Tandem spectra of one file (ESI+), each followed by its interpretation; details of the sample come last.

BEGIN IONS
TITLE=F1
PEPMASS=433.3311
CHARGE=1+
433.329 100 C27H45O4+ (precursor)
424.793 3
416.323 9
415.321 32 C27H43O3+ loss of H2O
358.284 5
357.280 5 C24H37O2+ loss of C3H8O2
327.296 3
285.256 6 C21H33+ loss of C6H12O4
274.222 19
273.221 72 C19H29O+ loss of C8H16O3
257.222 4
256.217 13
256.086 3
255.211 56 C19H27+ loss of C8H18O4
213.161 4
201.164 4 C15H21+
174.140 3
173.132 9 C13H17+
162.128 3
161.134 11 C12H17+
159.119 8
147.118 8 C11H15+
145.102 6 C11H13+
143.085 3 C11H11+
133.101 3 C10H13+
121.101 5 C9H13+
113.061 5
85.065 4 C5H9O+
END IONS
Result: The ion is C27H45O4+. RT 474 s.

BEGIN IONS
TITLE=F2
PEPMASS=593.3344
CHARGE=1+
593.334 13 C33H45N4O6+ (precursor)
591.315 4
466.242 3
306.186 3
305.190 7 C22H25O+
304.172 2
303.170 13 C17H23N2O3+
302.158 18
301.155 100 C17H21N2O3+
299.142 3
273.163 10 C21H21+
242.146 2
227.117 3
186.073 4
181.108 5
180.102 35 C10H14NO2+
168.064 3
END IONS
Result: C33H45N4O6+; most likely C33H44N4O6 as [M+H]+. No structure assigned. RT 451 s.
Candidates for C33H44N4O6 [M+H]+, with the chance of each: Urobilinogen, CCC1=C(C)C(Cc2[nH]c(Cc3[nH]c(CC4NC(=O)C(C)=C4CC)c(C)c3CCC(=O)O)c(CCC(=O)O)c2C)NC1=O, p=0.45; not listed, p=0.55

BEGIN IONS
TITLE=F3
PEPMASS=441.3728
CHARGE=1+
441.372 100 C30H49O2+ (precursor)
439.323 16
424.350 14
423.363 64 C30H47O+ loss of H2O
270.227 9
257.229 11
247.208 27
235.221 8
229.196 16 C17H25+
219.170 12
217.193 17
207.173 11 C14H23O+
193.158 18 C13H21O+
189.165 14 C14H21+
178.166 13
177.165 16 C13H21+
175.150 13
173.132 13 C13H17+
159.116 13 C12H15+
147.117 12 C11H15+
137.132 15 C10H17+
136.120 11
135.118 28 C10H15+
134.104 11
133.101 14 C10H13+
125.093 12
123.115 12
95.086 17 C7H11+
END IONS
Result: The ion is C30H49O2+. Likely class: Prenol lipids. RT 477 s.
Candidates, with the chance of each: soyasapogenol B, CC1(C)CC(O)C2(C)CCC3(C)C(=CCC4C5(C)CCC(O)C(C)(CO)C5CCC43C)C2C1 as [M+H-H2O]+, p=0.10; Soyaspongenol C, CC1(C)C=CC2(C)CCC3(C)C(=CCC4C5(C)CCC(O)C(C)(CO)C5CCC43C)C2C1 as [M+H]+, p=0.06; not listed, p=0.84

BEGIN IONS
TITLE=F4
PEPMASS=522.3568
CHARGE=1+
522.357 96 C26H53NO7P+ (precursor)
520.283 5
520.231 5
519.297 6
516.509 5
507.314 5
504.349 10 C26H51NO6P+ loss of H2O
497.312 6
489.747 4
457.665 5
387.211 7
369.329 6
358.756 4
341.178 5
270.273 6
268.253 4
260.956 4
256.260 9
249.024 5
247.996 6
247.934 5
184.073 100 C5H15NO4P+
166.063 6 C5H13NO3P+
142.051 5 C6H8NO3+
131.048 9 C9H7O+
122.075 4
106.017 5
104.106 44 C5H14NO+
END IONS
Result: Fragments are those of a lysophosphatidylcholine. Mass fits LPC 18:1, C26H52NO7P, as [M+H]+. RT 453 s.

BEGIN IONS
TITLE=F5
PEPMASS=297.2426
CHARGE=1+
297.242 42 C18H33O3+ (precursor)
286.685 13
280.234 17
279.231 100 C18H31O2+ loss of H2O
279.167 8
278.198 8
275.176 18
266.170 10
261.218 7
254.147 7
246.094 7
239.165 7 C14H23O3+ loss of C4H10
215.125 7
194.107 7
169.124 7 C10H17O2+ loss of C8H16O
163.150 23
147.117 13 C11H15+ loss of C7H18O3
137.130 10
131.975 7
131.087 7
127.113 6 C8H15O+ loss of C10H18O2
124.123 7
107.087 9
100.089 7
99.081 49 C6H11O+ loss of C12H22O2
93.070 13 C7H9+
85.104 8
81.071 19 C6H9+
END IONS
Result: The ion is C18H33O3+. RT 476 s.

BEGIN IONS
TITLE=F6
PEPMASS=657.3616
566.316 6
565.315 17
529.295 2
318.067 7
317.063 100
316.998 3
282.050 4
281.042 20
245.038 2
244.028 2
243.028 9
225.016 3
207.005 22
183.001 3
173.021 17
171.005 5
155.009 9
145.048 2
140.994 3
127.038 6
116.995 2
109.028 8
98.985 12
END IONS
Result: Unknown. RT 475 s.

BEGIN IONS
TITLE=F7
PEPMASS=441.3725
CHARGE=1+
441.372 100 C30H49O2+ (precursor)
439.361 6
424.369 13
423.361 50 C30H47O+ loss of H2O
315.176 6
245.193 9
233.185 7
229.194 15 C17H25+
227.175 7
219.171 11
217.196 9 C16H25+
203.178 7 C15H23+
195.176 15 C13H23O+
189.163 7 C14H21+
187.149 11 C14H19+
177.165 14 C13H21+
175.151 11
163.148 6 C12H19+
161.131 10
159.118 9 C12H15+
145.100 7 C11H13+
139.112 10 C9H15O+
137.134 17
135.115 8
121.101 9 C9H13+
111.079 6
109.101 9 C8H13+
95.085 7 C7H11+
END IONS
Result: The ion is C30H49O2+. RT 483 s.
Candidates, with the chance of each: Protopanaxatriol, CC(C)=CCCC(C)(O)C1CCC2(C)C1C(O)CC1C3(C)CCC(O)C(C)(C)C3C(O)CC12C as [M+H-2H2O]+, p=0.30; Canophyllal, CC1C(=O)CCC2C1(C)CCC1C2(C)CCC2(C)C3CC(C)(C)CCC3(C=O)CCC12C as [M+H]+, p=0.10; Soyaspongenol C, CC1(C)C=CC2(C)CCC3(C)C(=CCC4C5(C)CCC(O)C(C)(CO)C5CCC43C)C2C1 as [M+H]+, p=0.08; Karounidiol, CC1(CO)CCC2(C)CCC3(C)C4=CCC5C(C)(CCC(O)C5(C)C)C4=CCC3(C)C2C1 as [M+H]+, p=0.08; not listed, p=0.44

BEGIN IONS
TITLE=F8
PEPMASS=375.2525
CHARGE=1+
375.254 25 C23H35O4+ (precursor)
373.232 5
357.246 16
356.267 5
355.205 7
346.684 6
333.172 5
325.246 7
300.268 6
237.177 5
228.082 6
220.142 6
211.165 6
205.126 9
195.210 6 C14H27+ loss of C9H8O4
191.109 18
189.090 8 C12H13O2+ loss of C11H22O2
177.054 6 C10H9O3+ loss of C13H26O
152.074 15
151.105 7
151.075 100 C9H11O2+
147.085 9
137.056 5
123.114 5
99.042 7
97.063 6
87.028 5
85.028 6 C4H5O2+
END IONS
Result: The ion is C23H35O4+. RT 452 s.

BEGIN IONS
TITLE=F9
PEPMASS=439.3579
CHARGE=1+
439.359 100 C30H47O2+ (precursor)
421.349 11 C30H45O+ loss of H2O
403.336 8 C30H43+ loss of 2 H2O
381.320 6
367.297 7 C26H39O+ loss of C4H8O
355.211 6
342.293 10
339.289 9
285.216 6
273.221 18 C19H29O+ loss of C11H18O
271.201 7
259.205 7 C18H27O+ loss of C12H20O
253.199 7
227.183 9
205.158 8 C14H21O+
195.113 6
189.165 18 C14H21+
177.166 10
163.155 7
161.132 14 C12H17+
149.134 14 C11H17+
147.117 7 C11H15+
137.129 7
135.119 7
133.100 15 C10H13+
121.102 7 C9H13+
111.079 7
95.085 8 C7H11+
END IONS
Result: The ion is C30H47O2+. RT 461 s.

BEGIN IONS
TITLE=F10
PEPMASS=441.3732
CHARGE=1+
441.370 100 C30H49O2+ (precursor)
424.361 16
423.362 69 C30H47O+ loss of H2O
411.361 12 C29H47O+ loss of CH2O
273.224 19
257.229 13
247.206 30 C17H27O+ loss of C13H22O
219.177 19
217.158 13 C15H21O+
203.180 33 C15H23+
201.161 12
193.161 23
191.140 12
185.134 15
177.163 14 C13H21+
175.152 12
161.131 13 C12H17+
159.119 24
149.136 20
147.117 14 C11H15+
137.135 13
135.117 30 C10H15+
133.102 32 C10H13+
121.101 24 C9H13+
119.089 12
109.102 30 C8H13+
107.086 14 C8H11+
95.085 14 C7H11+
END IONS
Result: The ion is C30H49O2+. RT 475 s.

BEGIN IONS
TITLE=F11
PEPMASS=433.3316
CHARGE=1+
433.332 100 C27H45O4+ (precursor)
431.389 3
416.324 5
415.321 29 C27H43O3+ loss of H2O
414.380 4
397.318 2
357.276 4
274.223 10
273.220 59 C19H29O+ loss of C8H16O3
256.214 8
255.210 49 C19H27+ loss of C8H18O4
196.064 6
187.146 2
185.132 3 C14H17+
173.130 4
163.151 2
161.133 5 C12H17+
159.120 4
151.078 2
149.125 2
147.118 10 C11H15+
145.100 4 C11H13+
143.107 2
131.086 2
121.101 2
113.061 3
95.084 2
85.065 4 C5H9O+
END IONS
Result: C27H45O4+; most likely C27H44O4 as [M+H]+. No structure assigned. RT 475 s.

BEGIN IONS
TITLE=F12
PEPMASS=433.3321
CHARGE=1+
433.331 100 C27H45O4+ (precursor)
431.327 17
416.298 6
416.233 7
415.324 32 C27H43O3+ loss of H2O
414.309 13
413.298 14
395.295 8
373.145 7
357.280 13 C24H37O2+ loss of C3H8O2
285.257 6 C21H33+ loss of C6H12O4
274.224 12
273.220 77 C19H29O+ loss of C8H16O3
272.203 6
271.204 15 C19H27O+ loss of C8H18O3
256.219 6
255.213 25 C19H27+ loss of C8H18O4
251.125 8
183.126 6
173.138 10
171.969 6
169.033 7
161.131 33
159.118 7
147.116 16 C11H15+
137.059 10 C8H9O2+
135.115 9
133.107 11
END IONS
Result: The ion is C27H45O4+. RT 462 s.
Candidates for C27H44O4 [M+H]+, with the chance of each: CC1COC(C2(O)OC3CC4C5CCC6CC(O)CCC6(C)C5CCC4(C)C3C2C)C1, p=0.15; CC1COC2(OC3CC4C5CCC6CC(O)CCC6(C)C5CCC4(C)C3C2C)C1CO, p=0.12; CC1COC2(OC3CC4C5CCC6CC(O)CCC6(C)C5CCC4(C)C3C2C)C(O)C1, p=0.05; not listed, p=0.68

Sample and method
Species: Mus musculus
Acquired on: Bruker impact HD (Q-TOF)
Preparation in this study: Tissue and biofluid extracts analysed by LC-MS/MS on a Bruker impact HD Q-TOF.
Time: embryonic day 17.5
Treatment: poly(I:C) (maternal immune stimulation)
Dataset: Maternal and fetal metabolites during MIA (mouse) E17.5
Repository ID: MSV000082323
